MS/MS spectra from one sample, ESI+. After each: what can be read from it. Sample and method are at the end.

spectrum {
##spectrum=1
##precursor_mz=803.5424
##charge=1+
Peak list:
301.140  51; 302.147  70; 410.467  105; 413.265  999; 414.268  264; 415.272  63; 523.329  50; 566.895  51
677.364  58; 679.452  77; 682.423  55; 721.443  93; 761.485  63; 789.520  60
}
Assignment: Composition C48H76NaO8+; not identified further. Elutes at 10.2 min.
Fragment ions: 789.520 C47H74NaO8+ (loss of CH2)

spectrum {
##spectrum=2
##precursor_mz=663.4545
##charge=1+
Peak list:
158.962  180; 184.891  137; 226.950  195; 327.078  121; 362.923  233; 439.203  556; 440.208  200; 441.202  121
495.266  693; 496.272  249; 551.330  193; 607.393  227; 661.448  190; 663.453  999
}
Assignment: Composition C42H64O4P+; not identified further. Elutes at 12.0 min.
Fragment ions: 439.203 C26H32O4P+; 495.266 C30H40O4P+ (loss of C12H24); 551.330 C34H48O4P+ (loss of C8H16); 607.393 C38H56O4P+ (loss of C4H8); 663.453 precursor
Structure candidates for C42H63O4P [M+H]+, most likely first: Tris(2,4-di-tert-butylphenyl)phosphate, CC(C)(C)c1ccc(OP(=O)(Oc2ccc(C(C)(C)C)cc2C(C)(C)C)Oc2ccc(C(C)(C)C)cc2C(C)(C)C)c(C(C)(C)C)c1, p=19%; tris(2,5-ditert-butylphenyl) phosphate, CC(C)(C)c1ccc(C(C)(C)C)c(OP(=O)(Oc2cc(C(C)(C)C)ccc2C(C)(C)C)Oc2cc(C(C)(C)C)ccc2C(C)(C)C)c1, p=3%; none of these, p=78%

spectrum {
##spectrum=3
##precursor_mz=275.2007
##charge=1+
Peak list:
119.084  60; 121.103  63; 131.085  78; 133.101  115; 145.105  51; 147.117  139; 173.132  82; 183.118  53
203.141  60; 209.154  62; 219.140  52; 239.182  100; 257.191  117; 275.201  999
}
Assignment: Composition C18H27O2+; not identified further. Elutes at 4.7 min.
Fragment ions: 119.084 C9H11+ (loss of C9H16O2); 121.103 C9H13+ (loss of C9H14O2); 131.085 C10H11+ (loss of C8H16O2); 133.101 C10H13+ (loss of C8H14O2); 147.117 C11H15+ (loss of C7H12O2); 173.132 C13H17+ (loss of C5H10O2); 203.141 C14H19O+ (loss of C4H8O); 209.154 C13H21O2+ (loss of C5H6); 219.140 C14H19O2+ (loss of C4H8); 239.182 C18H23+ (loss of 2 H2O); 257.191 C18H25O+ (loss of H2O); 275.201 precursor

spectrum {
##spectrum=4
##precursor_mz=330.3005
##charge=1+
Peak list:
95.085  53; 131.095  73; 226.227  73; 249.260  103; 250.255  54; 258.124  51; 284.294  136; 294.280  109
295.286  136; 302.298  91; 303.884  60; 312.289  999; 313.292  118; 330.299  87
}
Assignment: Composition C19H40NO3+; not identified further. Elutes at 6.9 min.
Fragment ions: 95.085 C7H11+; 249.260 C18H33+ (loss of CH7NO3); 250.255 C17H32N+ (loss of C2H8O3); 284.294 C18H38NO+ (loss of CH2O2); 294.280 C19H36NO+ (loss of 2 H2O); 312.289 C19H38NO2+ (loss of H2O); 330.299 precursor
Structure candidates for C19H39NO3 [M+H]+, most likely first: CCCCCCCCCCCCCCC(O)CC(=O)NCCO (in silico), p=10%; N-[(2S,3R)-1,3-dihydroxyoctadecan-2-yl]formamide, CCCCCCCCCCCCCCCC(O)C(CO)NC=O, p=5%; Penaresidin B, CC(C)CC(O)CCCCCCCCCCC1NC(CO)C1O, p=4%; none of these, p=81%

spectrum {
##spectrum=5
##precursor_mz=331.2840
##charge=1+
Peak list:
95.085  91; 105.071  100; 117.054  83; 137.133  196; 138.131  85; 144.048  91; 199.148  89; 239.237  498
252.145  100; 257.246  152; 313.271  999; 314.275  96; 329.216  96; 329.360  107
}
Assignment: Composition C19H39O4+; not identified further. Elutes at 6.4 min.
Fragment ions: 95.085 C7H11+; 105.071 C8H9+; 117.054 C5H9O3+; 137.133 C10H17+ (loss of C9H22O4); 239.237 C16H31O+ (loss of C3H8O3); 257.246 C16H33O2+ (loss of C3H6O2); 313.271 C19H37O3+ (loss of H2O)

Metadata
Sample origin: Cyanobacteria
Instrument: maXis
Study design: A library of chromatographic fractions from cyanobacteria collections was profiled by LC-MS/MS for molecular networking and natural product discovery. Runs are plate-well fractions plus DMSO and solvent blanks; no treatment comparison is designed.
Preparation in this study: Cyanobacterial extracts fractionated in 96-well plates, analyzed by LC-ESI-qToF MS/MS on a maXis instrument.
Method: LC-ESI-qToF MS/MS, maXis
Project: Cyanobacteria
MassIVE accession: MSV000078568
